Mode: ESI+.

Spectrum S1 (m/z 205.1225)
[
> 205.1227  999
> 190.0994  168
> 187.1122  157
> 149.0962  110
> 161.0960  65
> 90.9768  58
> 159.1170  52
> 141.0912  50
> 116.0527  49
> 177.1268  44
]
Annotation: Assigned ions: 187.1122 C13H15O+, 161.0960 C11H13O+, 159.1170 C12H15+, 149.0962 C10H13O+. Composition C13H17O2+; not identified further. RT = 6.1 min

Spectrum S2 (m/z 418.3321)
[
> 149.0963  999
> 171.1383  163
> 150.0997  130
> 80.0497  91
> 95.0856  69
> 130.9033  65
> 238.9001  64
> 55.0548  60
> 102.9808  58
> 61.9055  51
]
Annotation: Assigned ions: 171.1383 C10H19O2+, 149.0963 C10H13O+. Composition C26H44NO3+; not identified further. RT = 6.8 min

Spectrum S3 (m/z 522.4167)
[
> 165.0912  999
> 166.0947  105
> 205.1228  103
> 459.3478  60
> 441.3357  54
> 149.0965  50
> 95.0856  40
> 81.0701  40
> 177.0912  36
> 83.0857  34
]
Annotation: Main product ions: 459.3478 C29H47O4+, 441.3357 C29H45O3+, 205.1228 C13H17O2+, 165.0912 C10H13O2+. Likely formula C31H52O5 ([M+NH4]+, ion C31H56NO5+). RT = 6.7 min

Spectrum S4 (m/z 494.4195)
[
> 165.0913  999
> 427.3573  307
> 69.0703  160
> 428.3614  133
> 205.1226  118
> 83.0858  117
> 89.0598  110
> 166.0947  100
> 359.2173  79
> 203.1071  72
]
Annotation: Assigned ions: 427.3573 C29H47O2+, 165.0913 C10H13O2+. Likely formula C30H52O4 ([M+NH4]+, ion C30H56NO4+). Class: Prenol lipids. RT = 6.8 min

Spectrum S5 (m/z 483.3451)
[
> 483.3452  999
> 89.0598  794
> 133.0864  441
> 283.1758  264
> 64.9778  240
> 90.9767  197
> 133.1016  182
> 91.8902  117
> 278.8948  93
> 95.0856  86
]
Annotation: Composition C29H48NaO4+; not identified further. Another ion of the same compound would help confirm this. RT = 6.6 min

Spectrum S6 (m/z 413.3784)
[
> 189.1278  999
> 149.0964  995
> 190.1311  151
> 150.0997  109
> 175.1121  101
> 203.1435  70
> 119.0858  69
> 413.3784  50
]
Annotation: Peaks explained: 189.1278 C13H17O+, 175.1121 C12H15O+, 149.0964 C10H13O+. Composition C29H49O+; not identified further. Class: Prenol lipids. RT = 6.6 min

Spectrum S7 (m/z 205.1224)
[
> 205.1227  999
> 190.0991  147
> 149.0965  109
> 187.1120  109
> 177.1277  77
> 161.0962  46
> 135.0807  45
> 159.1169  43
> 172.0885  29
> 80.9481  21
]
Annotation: Main product ions: 187.1120 C13H15O+, 177.1277 C12H17O+, 161.0962 C11H13O+, 159.1169 C12H15+, 149.0965 C10H13O+, 135.0807 C9H11O+. Composition C13H17O2+; not identified further. RT = 6.8 min

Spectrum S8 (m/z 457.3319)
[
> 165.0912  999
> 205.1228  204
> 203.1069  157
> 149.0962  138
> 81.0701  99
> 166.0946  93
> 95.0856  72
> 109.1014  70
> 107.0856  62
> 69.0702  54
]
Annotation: Fragments: 205.1228 C13H17O2+, 165.0912 C10H13O2+. Composition C29H45O4+; not identified further. RT = 6.5 min

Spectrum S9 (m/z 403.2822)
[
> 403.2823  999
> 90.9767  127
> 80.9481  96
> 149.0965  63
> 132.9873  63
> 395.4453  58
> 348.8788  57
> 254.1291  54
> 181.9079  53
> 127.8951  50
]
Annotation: Unknown. RT = 6.5 min

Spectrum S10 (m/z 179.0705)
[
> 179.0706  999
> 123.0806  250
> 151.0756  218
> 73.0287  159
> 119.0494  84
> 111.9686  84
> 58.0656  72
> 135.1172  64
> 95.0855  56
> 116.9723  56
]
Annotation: Fragments: 151.0756 C9H11O2+, 123.0806 C8H11O+, 73.0287 C3H5O2+. Composition C10H11O3+; not identified further. RT = 6.5 min

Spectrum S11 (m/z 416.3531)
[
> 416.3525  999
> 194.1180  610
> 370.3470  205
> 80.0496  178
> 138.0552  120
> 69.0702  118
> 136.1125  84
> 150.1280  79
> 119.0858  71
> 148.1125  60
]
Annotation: Fragment formulas: 370.3470 C26H44N+, 194.1180 C11H16NO2+, 138.0552 C7H8NO2+, 136.1125 C9H14N+, 80.0496 C5H6N+, 69.0702 C5H9+. Likely formula C27H45NO2 ([M+H]+, ion C27H46NO2+). RT = 7.6 min

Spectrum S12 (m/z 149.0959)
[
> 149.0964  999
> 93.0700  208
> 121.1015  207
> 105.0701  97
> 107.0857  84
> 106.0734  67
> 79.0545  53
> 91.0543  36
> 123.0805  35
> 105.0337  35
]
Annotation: Fragments: 121.1015 C9H13+, 107.0857 C8H11+, 105.0701 C8H9+, 93.0700 C7H9+. Composition C10H13O+; not identified further. Possibly formed in the source. RT = 6.6 min

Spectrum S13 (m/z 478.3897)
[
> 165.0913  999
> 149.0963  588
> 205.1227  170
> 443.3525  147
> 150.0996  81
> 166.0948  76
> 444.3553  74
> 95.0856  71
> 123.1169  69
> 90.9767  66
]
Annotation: Main product ions: 205.1227 C13H17O2+, 165.0913 C10H13O2+, 149.0963 C10H13O+. Likely formula C29H48O4 ([M+NH4]+, ion C29H52NO4+). RT = 7.0 min.
Candidates for C29H48O4 [M+NH4]+, with the chance of each: 13'-carboxy-alpha-tocopherol, Cc1c(C)c2c(c(C)c1O)CCC(C)(CCCC(C)CCCC(C)CCCC(C)C(=O)O)O2, p=0.53; CCCC(Oc1c(C)c(C)c2c(c1C)CCC(C)(CCCC(C)CCCC(C)C)O2)C(=O)O, p=0.04; Cc1c(O)cc2c(c1C)OC(C)(CCCC(C)C(CCC(C)CCCC(C)C)C(=O)O)CC2, p=0.03; other, p=0.40

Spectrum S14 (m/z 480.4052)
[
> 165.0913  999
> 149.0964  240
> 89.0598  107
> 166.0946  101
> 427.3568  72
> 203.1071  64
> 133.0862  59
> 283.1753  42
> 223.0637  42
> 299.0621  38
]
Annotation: Likely formula C29H50O4 ([M+NH4]+, ion C29H54NO4+). RT = 6.4 min.
Candidates for C29H50O4 [M+NH4]+, with the chance of each: Cc1c(C)c2c(c(C)c1O)CC(O)C(C)(CCCC(C)CCCC(C)CCCC(C)CO)O2 (in silico), p=0.07; Cc1c(C)c2c(c(C)c1O)CCC(C)(CCCC(C)CC(O)CC(C)CCCC(C)(C)O)O2, p=0.05; Cc1c(C)c2c(c(C)c1O)CC(OO)C(C)(CCCC(C)CCCC(C)CCCC(C)C)O2, p=0.04; Cc1c(C)c2c(c(C)c1O)CCC(C)(CCCC(C)CCCC(C)(O)CCCC(C)(C)O)O2, p=0.04; other, p=0.80

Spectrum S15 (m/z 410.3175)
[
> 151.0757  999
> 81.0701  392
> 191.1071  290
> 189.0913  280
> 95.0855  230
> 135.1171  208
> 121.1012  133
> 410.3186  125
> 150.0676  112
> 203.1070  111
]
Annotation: Peaks explained: 191.1071 C12H15O2+, 189.0913 C12H13O2+, 151.0757 C9H11O2+, 135.1171 C10H15+, 95.0855 C7H11+, 81.0701 C6H9+. Level 4: C28H42O2+. RT = 7.6 min

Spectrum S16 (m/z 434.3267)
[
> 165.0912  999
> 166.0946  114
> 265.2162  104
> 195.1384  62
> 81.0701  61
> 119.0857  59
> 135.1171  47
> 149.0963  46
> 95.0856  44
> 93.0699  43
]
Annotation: Assigned ions: 265.2162 C17H29O2+, 195.1384 C12H19O2+, 165.0912 C10H13O2+. Likely formula C26H40O4 ([M+NH4]+, ion C26H44NO4+). RT = 6.2 min.
Candidates for C26H40O4 [M+NH4]+, with the chance of each: CC(=CCCCCC(C)C(=O)O)CCCC1(C)CCc2c(C)c(O)c(C)c(C)c2O1, p=0.14; Cc1c(C)c2c(c(C)c1OCC(=O)O)CCC(C)(C=CCC(C)CCCC(C)C)O2, p=0.04; CC(=CCCC1(C)CCc2c(C)c(O)c(C)c(C)c2O1)CCCC(C)CCC(=O)O (in silico), p=0.03; other, p=0.79

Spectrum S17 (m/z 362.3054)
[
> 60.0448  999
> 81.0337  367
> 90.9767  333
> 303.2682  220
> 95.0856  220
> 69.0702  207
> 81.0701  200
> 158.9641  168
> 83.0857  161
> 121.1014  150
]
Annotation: Fragments: 303.2682 C21H35O+, 81.0337 C5H5O+, 60.0448 C2H6NO+. Composition C23H40NO2+; not identified further. RT = 6.1 min

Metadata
Organism or sample type: Homo sapiens
MS platform: Q Exactive
Study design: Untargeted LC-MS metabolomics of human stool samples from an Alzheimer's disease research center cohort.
Sample metadata: material: stool
Study: U19 Stanford ADRC Samples
